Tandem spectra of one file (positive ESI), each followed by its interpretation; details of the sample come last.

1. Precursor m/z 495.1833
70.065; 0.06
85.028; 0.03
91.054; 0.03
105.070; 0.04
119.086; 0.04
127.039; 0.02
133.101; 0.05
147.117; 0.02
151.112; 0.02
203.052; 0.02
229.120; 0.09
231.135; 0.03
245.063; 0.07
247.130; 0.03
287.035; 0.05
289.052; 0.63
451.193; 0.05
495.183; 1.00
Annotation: Main product ions: 289.052 C9H14NaO9+, 245.063 C8H14NaO7+, 229.120 C13H18NaO2+. Likely formula C22H32O11 ([M+Na]+, ion C22H32NaO11+). Energy setting: 27.5.

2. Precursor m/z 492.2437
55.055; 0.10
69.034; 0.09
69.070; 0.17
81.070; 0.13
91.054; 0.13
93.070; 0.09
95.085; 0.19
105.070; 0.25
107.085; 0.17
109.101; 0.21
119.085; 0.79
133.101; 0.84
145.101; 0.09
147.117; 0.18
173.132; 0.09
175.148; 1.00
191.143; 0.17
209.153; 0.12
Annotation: Fragments: 175.148 C13H19+, 133.101 C10H13+. The ion is C22H38NO11+. Energy setting: 27.5.

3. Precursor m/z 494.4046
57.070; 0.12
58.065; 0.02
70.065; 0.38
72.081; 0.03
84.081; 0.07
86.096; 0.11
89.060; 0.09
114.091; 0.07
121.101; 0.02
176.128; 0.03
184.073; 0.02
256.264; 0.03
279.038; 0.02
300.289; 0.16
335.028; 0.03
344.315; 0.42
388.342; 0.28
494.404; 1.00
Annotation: Assigned ions: 388.342 C22H46NO4+, 344.315 C20H42NO3+, 300.289 C18H38NO2+, 70.065 C4H8N+. Likely formula C26H55NO7 ([M+H]+, ion C26H56NO7+). Energy setting: 27.5.
Chance of each structure for C26H55NO7 [M+H]+: CCCCCCCCCCCCN(CCOCCOCCO)CCOCCOCCOCCO (in silico): 0.22; not listed: 0.78

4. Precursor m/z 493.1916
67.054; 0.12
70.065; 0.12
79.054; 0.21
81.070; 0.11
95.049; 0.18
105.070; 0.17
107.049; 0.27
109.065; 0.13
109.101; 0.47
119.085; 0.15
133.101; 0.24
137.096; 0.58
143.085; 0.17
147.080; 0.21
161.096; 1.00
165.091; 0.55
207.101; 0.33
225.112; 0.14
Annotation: Peaks explained: 207.101 C12H15O3+, 165.091 C10H13O2+, 161.096 C11H13O+, 137.096 C9H13O+, 109.101 C8H13+, 107.049 C7H7O+. Level 4: C21H33O13+. Energy setting: 27.5.

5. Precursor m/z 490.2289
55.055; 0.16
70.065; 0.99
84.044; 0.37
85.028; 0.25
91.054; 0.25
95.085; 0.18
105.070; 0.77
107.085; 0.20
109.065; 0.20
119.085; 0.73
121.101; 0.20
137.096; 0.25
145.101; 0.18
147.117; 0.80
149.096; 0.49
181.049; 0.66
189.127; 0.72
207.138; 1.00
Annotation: Fragments: 207.138 C13H19O2+, 147.117 C11H15+, 119.085 C9H11+, 105.070 C8H9+. The ion is C22H36NO11+. Energy setting: 27.5.

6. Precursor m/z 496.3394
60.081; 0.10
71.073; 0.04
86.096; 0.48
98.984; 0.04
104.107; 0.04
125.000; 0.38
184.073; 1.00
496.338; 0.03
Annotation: Peaks explained: 184.073 C5H15NO4P+, 86.096 C5H12N+. LPC 16:0, C24H50NO7P, [M+H]+; lysophosphatidylcholine by its class-specific fragments. Energy setting: 27.5.

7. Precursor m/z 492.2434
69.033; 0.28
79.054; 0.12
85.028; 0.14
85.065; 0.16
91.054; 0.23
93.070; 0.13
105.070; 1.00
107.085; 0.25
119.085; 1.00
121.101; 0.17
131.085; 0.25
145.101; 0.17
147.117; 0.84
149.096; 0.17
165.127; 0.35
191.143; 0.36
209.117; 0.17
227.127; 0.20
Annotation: Main product ions: 191.143 C13H19O+, 147.117 C11H15+, 119.085 C9H11+, 105.070 C8H9+. Ion formula probably C22H38NO11+. Energy setting: 27.5.

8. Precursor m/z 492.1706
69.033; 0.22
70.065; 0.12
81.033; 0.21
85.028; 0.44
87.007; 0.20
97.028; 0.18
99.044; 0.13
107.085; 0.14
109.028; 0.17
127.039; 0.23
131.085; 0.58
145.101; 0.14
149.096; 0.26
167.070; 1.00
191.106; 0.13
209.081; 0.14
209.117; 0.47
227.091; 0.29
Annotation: Main product ions: 209.117 C12H17O3+, 167.070 C9H11O3+, 131.085 C10H11+, 85.028 C4H5O2+. Ion formula probably C20H30NO13+. Energy setting: 27.5.

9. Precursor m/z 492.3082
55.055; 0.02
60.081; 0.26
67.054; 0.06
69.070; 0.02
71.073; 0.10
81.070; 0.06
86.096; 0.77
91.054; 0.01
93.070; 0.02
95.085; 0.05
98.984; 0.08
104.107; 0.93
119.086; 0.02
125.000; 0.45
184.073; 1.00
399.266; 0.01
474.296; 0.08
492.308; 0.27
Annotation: Fragments: 184.073 C5H15NO4P+, 104.107 C5H14NO+, 86.096 C5H12N+. LPC 16:2, C24H46NO7P, [M+H]+; lysophosphatidylcholine by its class-specific fragments. Energy setting: 27.5.

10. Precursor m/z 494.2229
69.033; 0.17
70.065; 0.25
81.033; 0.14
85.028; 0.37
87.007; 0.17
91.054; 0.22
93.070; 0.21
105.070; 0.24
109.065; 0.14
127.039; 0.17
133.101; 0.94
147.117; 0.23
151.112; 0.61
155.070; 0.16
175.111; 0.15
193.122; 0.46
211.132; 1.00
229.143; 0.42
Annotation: Fragment formulas: 211.132 C12H19O3+, 193.122 C12H17O2+, 151.112 C10H15O+, 133.101 C10H13+. Ion formula probably C21H36NO12+. Energy setting: 27.5.

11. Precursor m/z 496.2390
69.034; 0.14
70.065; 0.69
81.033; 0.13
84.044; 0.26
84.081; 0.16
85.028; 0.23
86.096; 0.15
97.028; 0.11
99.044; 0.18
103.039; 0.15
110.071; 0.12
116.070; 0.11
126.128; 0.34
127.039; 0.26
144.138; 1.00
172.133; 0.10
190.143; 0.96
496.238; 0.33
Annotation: Fragments: 190.143 C9H20NO3+, 144.138 C8H18NO+, 127.039 C6H7O3+, 126.128 C8H16N+, 84.044 C4H6NO+, 70.065 C4H8N+. Ion formula probably C21H38NO12+. Energy setting: 27.5.

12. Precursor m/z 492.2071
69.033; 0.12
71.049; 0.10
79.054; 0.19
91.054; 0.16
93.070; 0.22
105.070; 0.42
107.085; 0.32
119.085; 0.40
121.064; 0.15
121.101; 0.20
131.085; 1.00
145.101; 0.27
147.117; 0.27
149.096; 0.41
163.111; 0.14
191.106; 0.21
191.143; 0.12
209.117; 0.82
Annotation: Fragments: 209.117 C12H17O3+, 149.096 C10H13O+, 131.085 C10H11+, 105.070 C8H9+. Likely formula C21H30O12 ([M+NH4]+, ion C21H34NO12+). Energy setting: 27.5.

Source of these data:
Species named by the depositors: Glycine max
Acquired on: Q Exactive
Dataset: Reference metabolome of Glycine max, several tissues, redundant spectra removed
